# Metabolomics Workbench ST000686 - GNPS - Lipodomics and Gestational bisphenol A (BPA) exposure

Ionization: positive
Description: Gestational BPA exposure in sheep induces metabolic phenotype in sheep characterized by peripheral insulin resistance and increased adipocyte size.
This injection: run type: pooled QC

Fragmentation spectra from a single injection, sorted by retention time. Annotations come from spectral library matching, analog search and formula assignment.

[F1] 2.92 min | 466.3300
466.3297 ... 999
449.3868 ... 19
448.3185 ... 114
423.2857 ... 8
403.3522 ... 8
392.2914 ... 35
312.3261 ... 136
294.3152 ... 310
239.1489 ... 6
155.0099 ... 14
Likely formula C23H48NO6P ([M+H]+, ion C23H49NO6P+). Class: Glycerophospholipids.
Peak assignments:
m/z 155.0099 C3H8O5P+
m/z 294.3152 C20H40N+
m/z 312.3261 C20H42NO+
m/z 392.2914 C20H43NO4P+ loss of C3H6O2
m/z 448.3185 C23H47NO5P+ loss of H2O
m/z 466.3297 C23H49NO6P+ precursor

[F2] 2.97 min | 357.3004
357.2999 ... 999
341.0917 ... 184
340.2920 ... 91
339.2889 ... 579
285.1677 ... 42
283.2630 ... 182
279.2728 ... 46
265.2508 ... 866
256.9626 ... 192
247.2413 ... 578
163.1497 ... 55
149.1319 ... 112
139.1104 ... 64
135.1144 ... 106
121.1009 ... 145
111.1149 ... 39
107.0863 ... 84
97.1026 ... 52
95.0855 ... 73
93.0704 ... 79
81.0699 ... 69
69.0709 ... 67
[M+H]+ of C21H40O4. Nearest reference: MG 18:1; the fit is partial. Double-bond position and branching are not determined. Belongs to monoacylglycerol.
Peak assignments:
m/z 81.0699 C6H9+
m/z 93.0704 C7H9+
m/z 95.0855 C7H11+
m/z 107.0863 C8H11+
m/z 121.1009 C9H13+
m/z 139.1104 C9H15O+
m/z 149.1319 C11H17+
m/z 247.2413 C18H31+
m/z 265.2508 C18H33O+ loss of C3H8O3
m/z 283.2630 C18H35O2+ loss of C3H6O2
m/z 339.2889 C21H39O3+ loss of H2O
m/z 357.2999 C21H41O4+ precursor

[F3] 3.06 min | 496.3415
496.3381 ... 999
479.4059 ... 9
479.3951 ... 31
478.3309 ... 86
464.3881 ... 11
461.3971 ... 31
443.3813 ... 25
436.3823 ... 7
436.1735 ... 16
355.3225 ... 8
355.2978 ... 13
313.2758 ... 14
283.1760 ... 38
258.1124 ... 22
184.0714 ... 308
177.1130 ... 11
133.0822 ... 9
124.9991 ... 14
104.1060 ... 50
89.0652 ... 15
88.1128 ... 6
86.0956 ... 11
lysophosphatidylcholine; LPC 16:0; C24H50NO7P; [M+H]+. The spectrum gives chain length, not branching or attachment site.
Peak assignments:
m/z 104.1060 C5H14NO+
m/z 124.9991 C2H6O4P+
m/z 184.0714 C9H12O4+•
m/z 478.3309 C24H49NO6P+ loss of H2O
m/z 496.3381 C24H51NO7P+ precursor

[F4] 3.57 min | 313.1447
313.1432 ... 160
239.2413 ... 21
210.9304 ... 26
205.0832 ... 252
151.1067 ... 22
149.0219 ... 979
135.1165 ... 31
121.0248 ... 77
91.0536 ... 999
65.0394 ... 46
[M+H]+ of C19H20O4: Benzyl butyl phthalate, CCCCOC(=O)c1ccccc1C(=O)OCc1ccccc1, or an isomer much like it. Class: Benzene and substituted derivatives.
Ranked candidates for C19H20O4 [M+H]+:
42% Benzyl butyl phthalate, CCCCOC(=O)c1ccccc1C(=O)OCc1ccccc1
58% none of these
Peak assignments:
m/z 65.0394 C5H5+
m/z 91.0536 C7H7+
m/z 149.0219 C8H5O3+
m/z 313.1432 C19H21O4+ precursor

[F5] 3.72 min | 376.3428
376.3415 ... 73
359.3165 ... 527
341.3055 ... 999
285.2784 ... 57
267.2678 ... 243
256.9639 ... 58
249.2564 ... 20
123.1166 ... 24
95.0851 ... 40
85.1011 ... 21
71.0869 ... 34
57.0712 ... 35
Likely formula C21H42O4 ([M+NH4]+, ion C21H46NO4+). Class: Glycerolipids.
Peak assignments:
m/z 267.2678 C18H35O+
m/z 285.2784 C18H37O2+ loss of C3H9NO2
m/z 341.3055 C21H41O3+ loss of H2O + NH3
m/z 359.3165 C21H43O4+ loss of NH3
m/z 376.3415 C21H46NO4+ precursor

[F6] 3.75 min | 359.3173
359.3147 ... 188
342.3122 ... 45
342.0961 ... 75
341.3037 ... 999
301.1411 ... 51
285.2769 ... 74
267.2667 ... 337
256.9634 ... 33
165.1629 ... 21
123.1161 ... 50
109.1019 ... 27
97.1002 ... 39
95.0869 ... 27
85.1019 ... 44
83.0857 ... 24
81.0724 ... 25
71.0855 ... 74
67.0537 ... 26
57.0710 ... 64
Level 3: C21H42O4 | [M+H]+ | MG 18:0 or isomer. Compound class: monoacylglycerol. Possibly an in-source product of F5.
Peak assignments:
m/z 67.0537 C5H7+
m/z 71.0855 C5H11+
m/z 83.0857 C6H11+
m/z 85.1019 C6H13+
m/z 97.1002 C7H13+
m/z 109.1019 C8H13+
m/z 123.1161 C9H15+
m/z 165.1629 C12H21+
m/z 267.2667 C18H35O+ loss of C3H8O3
m/z 285.2769 C18H37O2+ loss of C3H6O2
m/z 341.3037 C21H41O3+ loss of H2O
m/z 359.3147 C21H43O4+ precursor

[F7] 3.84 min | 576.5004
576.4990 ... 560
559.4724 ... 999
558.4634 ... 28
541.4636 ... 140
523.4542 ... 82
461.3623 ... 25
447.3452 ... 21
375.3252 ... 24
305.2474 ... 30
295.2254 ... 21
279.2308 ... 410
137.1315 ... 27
Likely formula C36H62O4 ([M+NH4]+, ion C36H66NO4+). Class: Fatty Acyls.
Peak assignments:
m/z 279.2308 C18H31O2+
m/z 541.4636 C36H61O3+ loss of H2O + NH3
m/z 559.4724 C36H63O4+ loss of NH3
m/z 576.4990 C36H66NO4+ precursor

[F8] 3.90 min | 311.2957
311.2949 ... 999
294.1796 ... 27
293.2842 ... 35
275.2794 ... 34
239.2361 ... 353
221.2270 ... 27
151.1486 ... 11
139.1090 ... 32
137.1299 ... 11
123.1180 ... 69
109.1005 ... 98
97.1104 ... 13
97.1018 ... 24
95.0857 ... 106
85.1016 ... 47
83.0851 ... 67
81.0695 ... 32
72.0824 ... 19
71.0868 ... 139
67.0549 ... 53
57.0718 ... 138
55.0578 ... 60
Composition C20H39O2+; not identified further.
Ranked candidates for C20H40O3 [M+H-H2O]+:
7% 3-hydroxybutyl hexadecanoate, CCCCCCCCCCCCCCCC(=O)OCCC(C)O
5% 2-hydroxybutyl hexadecanoate, CCCCCCCCCCCCCCCC(=O)OCC(O)CC
88% none of these
Peak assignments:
m/z 67.0549 C5H7+
m/z 81.0695 C6H9+
m/z 83.0851 C6H11+
m/z 85.1016 C6H13+
m/z 95.0857 C7H11+
m/z 97.1018 C7H13+
m/z 109.1005 C8H13+
m/z 221.2270 C16H29+ loss of C4H10O2
m/z 239.2361 C16H31O+ loss of C4H8O
m/z 293.2842 C20H37O+ loss of H2O
m/z 311.2949 C20H39O2+ precursor

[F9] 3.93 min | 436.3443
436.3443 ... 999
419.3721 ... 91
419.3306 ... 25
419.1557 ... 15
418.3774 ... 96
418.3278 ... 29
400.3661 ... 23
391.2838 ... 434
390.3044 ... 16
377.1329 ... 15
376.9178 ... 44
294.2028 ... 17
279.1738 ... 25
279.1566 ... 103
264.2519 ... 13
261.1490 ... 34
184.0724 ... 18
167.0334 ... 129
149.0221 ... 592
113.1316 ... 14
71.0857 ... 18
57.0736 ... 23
Likely formula C26H42O4 ([M+NH4]+, ion C26H46NO4+). Class: Benzene and substituted derivatives.
Peak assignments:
m/z 149.0221 C8H5O3+
m/z 167.0334 C8H7O4+
m/z 279.1566 C16H23O4+
m/z 391.2838 C24H39O4+ loss of C2H7N
m/z 418.3278 C26H44NO3+ loss of H2O
m/z 436.3443 C26H46NO4+ precursor

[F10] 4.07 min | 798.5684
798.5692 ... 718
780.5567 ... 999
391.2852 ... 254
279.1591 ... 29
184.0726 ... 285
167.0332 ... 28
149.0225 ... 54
Likely formula C44H80NO9P ([M+H]+, ion C44H81NO9P+). Class: Glycerophospholipids.
Peak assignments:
m/z 149.0225 C8H5O3+
m/z 184.0726 C5H15NO4P+
m/z 391.2852 C24H39O4+
m/z 780.5567 C44H79NO8P+ loss of H2O
m/z 798.5692 C44H81NO9P+ precursor

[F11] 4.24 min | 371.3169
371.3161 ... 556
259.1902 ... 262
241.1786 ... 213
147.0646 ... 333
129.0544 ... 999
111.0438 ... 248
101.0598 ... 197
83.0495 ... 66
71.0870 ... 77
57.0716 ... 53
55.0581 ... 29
Likely formula C22H42O4 ([M+H]+, ion C22H43O4+). Class: Fatty Acyls.
Ranked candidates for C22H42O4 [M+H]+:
30% Di(2-ethylhexyl) adipate, CCCCC(CC)COC(=O)CCCCC(=O)OCC(CC)CCCC
12% Dioctyl adipate, CCCCCCCCOC(=O)CCCCC(=O)OCCCCCCCC
4% bis(6-methylheptyl) hexanedioate, CC(C)CCCCCOC(=O)CCCCC(=O)OCCCCCC(C)C
54% none of these
Peak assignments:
m/z 83.0495 C5H7O+
m/z 101.0598 C5H9O2+
m/z 111.0438 C6H7O2+
m/z 129.0544 C6H9O3+
m/z 147.0646 C6H11O4+
m/z 241.1786 C14H25O3+
m/z 259.1902 C14H27O4+
m/z 371.3161 C22H43O4+ precursor

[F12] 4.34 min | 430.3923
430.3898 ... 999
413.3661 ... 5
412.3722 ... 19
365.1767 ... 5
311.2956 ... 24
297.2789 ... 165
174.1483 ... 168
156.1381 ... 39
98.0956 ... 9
Likely formula C25H51NO4 ([M+H]+, ion C25H52NO4+). Class: Fatty Acyls.
Ranked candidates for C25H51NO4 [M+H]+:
17% CCCCCCCCCCCCCCCC(=O)OC(C)CN(CC(C)O)CC(C)O (in silico)
83% none of these
Peak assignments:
m/z 98.0956 C6H12N+
m/z 156.1381 C9H18NO+
m/z 174.1483 C9H20NO2+
m/z 297.2789 C19H37O2+
m/z 311.2956 C20H39O2+
m/z 430.3898 C25H52NO4+ precursor

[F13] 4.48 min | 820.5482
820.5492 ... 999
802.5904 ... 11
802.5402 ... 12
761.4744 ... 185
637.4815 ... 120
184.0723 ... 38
Likely formula C44H80NO9P ([M+Na]+, ion C44H80NNaO9P+). Class: Glycerophospholipids.
Peak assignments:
m/z 761.4744 C41H71NaO9P+ loss of C3H9N
m/z 820.5492 C44H80NNaO9P+ precursor

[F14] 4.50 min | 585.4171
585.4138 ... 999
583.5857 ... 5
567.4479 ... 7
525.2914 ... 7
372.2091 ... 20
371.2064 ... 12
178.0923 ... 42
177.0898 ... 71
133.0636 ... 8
Not annotated.

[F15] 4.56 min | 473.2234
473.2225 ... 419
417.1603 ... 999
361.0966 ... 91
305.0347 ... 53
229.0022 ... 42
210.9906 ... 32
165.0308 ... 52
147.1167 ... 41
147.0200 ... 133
No annotation.

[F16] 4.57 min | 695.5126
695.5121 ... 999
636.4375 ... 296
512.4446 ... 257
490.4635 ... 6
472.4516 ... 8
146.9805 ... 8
Likely formula C37H73N2O6P ([M+Na]+, ion C37H73N2NaO6P+). Class: Sphingolipids.
Peak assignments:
m/z 636.4375 C34H64NNaO6P+ loss of C3H9N
m/z 695.5121 C37H73N2NaO6P+ precursor

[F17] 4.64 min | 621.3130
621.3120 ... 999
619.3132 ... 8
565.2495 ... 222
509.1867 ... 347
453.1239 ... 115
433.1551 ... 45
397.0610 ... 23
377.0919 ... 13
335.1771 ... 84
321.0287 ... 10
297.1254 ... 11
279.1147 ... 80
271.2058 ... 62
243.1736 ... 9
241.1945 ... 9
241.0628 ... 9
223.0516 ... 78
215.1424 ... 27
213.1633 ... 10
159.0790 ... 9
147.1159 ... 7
Likely formula C33H50O7P2 ([M+H]+, ion C33H51O7P2+). Class: Benzene and substituted derivatives.
Ranked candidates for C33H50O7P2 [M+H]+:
30% CC(C)(C)c1ccc(OP2OCC3(CO2)COP(=O)(Oc2ccc(C(C)(C)C)cc2C(C)(C)C)OC3)c(C(C)(C)C)c1
4% CC(C)(C)c1ccc(OP2(=O)OCC3(CO2)COP(=O)(c2ccc(C(C)(C)C)cc2C(C)(C)C)OC3)c(C(C)(C)C)c1 (in silico)
66% none of these
Peak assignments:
m/z 215.1424 C15H19O+
m/z 223.0516 C11H12O3P+
m/z 271.2058 C19H27O+
m/z 397.0610 C17H19O7P2+
m/z 433.1551 C19H31O7P2+
m/z 453.1239 C21H27O7P2+
m/z 509.1867 C25H35O7P2+
m/z 565.2495 C29H43O7P2+ loss of C4H8
m/z 621.3120 C33H51O7P2+ precursor

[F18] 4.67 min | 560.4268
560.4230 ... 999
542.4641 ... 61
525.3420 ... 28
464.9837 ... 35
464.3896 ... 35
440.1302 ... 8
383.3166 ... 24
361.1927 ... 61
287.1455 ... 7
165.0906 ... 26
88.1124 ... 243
Not annotated.

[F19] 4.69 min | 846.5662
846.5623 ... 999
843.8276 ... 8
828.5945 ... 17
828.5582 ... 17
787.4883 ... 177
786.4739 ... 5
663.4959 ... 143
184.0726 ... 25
[M+Na]+ of PC 38:5;O, C46H82NO9P.
Peak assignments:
m/z 787.4883 C43H73NaO9P+ loss of C3H9N
m/z 846.5623 C46H82NNaO9P+ precursor

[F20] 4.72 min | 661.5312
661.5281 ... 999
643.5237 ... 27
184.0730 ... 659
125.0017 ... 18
SM 31:1;O2, C36H73N2O6P, [M+H]+; sphingomyelin by its class-specific fragments.
Peak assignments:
m/z 184.0730 C5H15NO4P+
m/z 661.5281 C36H74N2O6P+ precursor

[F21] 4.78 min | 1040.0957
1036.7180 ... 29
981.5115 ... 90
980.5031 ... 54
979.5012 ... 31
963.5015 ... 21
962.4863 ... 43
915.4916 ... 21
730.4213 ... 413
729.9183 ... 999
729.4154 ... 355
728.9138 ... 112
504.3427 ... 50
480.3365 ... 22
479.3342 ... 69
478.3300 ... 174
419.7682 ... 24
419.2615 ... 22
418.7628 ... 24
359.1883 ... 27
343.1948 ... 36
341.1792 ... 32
Not annotated.

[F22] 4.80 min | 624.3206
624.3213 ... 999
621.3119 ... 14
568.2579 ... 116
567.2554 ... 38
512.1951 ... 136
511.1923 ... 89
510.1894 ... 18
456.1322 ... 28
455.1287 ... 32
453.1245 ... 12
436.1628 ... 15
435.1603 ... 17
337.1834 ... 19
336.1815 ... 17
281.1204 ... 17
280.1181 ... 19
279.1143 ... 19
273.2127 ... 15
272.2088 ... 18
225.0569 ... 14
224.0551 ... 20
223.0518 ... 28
Unassigned.

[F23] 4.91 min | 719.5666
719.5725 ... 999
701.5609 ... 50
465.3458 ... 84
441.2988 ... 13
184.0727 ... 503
Likely formula C39H79N2O7P ([M+H]+, ion C39H80N2O7P+).
Peak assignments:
m/z 184.0727 C5H15NO4P+
m/z 465.3458 C23H50N2O5P+
m/z 701.5609 C39H78N2O6P+ loss of H2O
m/z 719.5725 C39H80N2O7P+ precursor

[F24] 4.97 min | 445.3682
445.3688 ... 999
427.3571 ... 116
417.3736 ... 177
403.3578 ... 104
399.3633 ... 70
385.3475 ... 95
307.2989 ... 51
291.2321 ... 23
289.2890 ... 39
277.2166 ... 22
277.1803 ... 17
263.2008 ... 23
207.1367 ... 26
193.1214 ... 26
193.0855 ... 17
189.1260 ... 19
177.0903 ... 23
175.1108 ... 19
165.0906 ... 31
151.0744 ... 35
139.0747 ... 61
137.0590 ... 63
Composition C29H49O3+; not identified further. Class: Prenol lipids.
Peak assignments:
m/z 137.0590 C8H9O2+
m/z 139.0747 C8H11O2+
m/z 151.0744 C9H11O2+
m/z 165.0906 C10H13O2+
m/z 175.1108 C12H15O+
m/z 177.0903 C11H13O2+
m/z 189.1260 C13H17O+
m/z 193.0855 C11H13O3+
m/z 193.1214 C12H17O2+
m/z 207.1367 C13H19O2+
m/z 263.2008 C17H27O2+
m/z 277.1803 C17H25O3+
m/z 277.2166 C18H29O2+
m/z 289.2890 C21H37+
m/z 291.2321 C19H31O2+
m/z 307.2989 C21H39O+
m/z 385.3475 C27H45O+ loss of C2H4O2
m/z 399.3633 C28H47O+ loss of CH2O2
m/z 403.3578 C27H47O2+ loss of C2H2O
m/z 417.3736 C28H49O2+ loss of CO
m/z 427.3571 C29H47O2+ loss of H2O
m/z 445.3688 C29H49O3+ precursor

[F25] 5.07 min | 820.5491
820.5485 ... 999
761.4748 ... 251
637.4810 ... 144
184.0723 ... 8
Likely formula C44H80NO9P ([M+Na]+, ion C44H80NNaO9P+). Class: Glycerophospholipids.
Peak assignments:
m/z 761.4748 C41H71NaO9P+ loss of C3H9N
m/z 820.5485 C44H80NNaO9P+ precursor
